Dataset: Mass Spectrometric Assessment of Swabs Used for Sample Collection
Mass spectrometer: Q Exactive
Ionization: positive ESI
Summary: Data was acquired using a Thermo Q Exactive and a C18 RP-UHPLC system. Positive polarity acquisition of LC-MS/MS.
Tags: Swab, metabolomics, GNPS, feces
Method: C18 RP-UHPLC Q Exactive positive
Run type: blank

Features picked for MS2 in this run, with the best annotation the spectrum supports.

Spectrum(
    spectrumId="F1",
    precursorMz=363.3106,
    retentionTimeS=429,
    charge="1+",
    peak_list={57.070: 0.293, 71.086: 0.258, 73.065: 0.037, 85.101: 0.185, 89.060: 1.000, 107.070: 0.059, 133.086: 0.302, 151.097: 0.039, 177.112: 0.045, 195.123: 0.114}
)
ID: Level 2: 3,6,9,12-Tetraoxatetracosan-1-ol | C20H42O5 | [M+H]+ | CCCCCCCCCCCCOCCOCCOCCOCCO Branching and double-bond position are not determined by this spectrum.
Annotated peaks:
- m/z 57.070 C4H9+
- m/z 71.086 C5H11+
- m/z 73.065 C4H9O+
- m/z 85.101 C6H13+
- m/z 107.070 C4H11O3+
- m/z 151.097 C6H15O4+
- m/z 195.123 C8H19O5+

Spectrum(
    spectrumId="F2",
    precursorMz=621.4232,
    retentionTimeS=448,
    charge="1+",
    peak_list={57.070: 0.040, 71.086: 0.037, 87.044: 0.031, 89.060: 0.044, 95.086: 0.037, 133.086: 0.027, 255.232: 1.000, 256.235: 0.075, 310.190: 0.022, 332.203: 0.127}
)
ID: Unassigned.
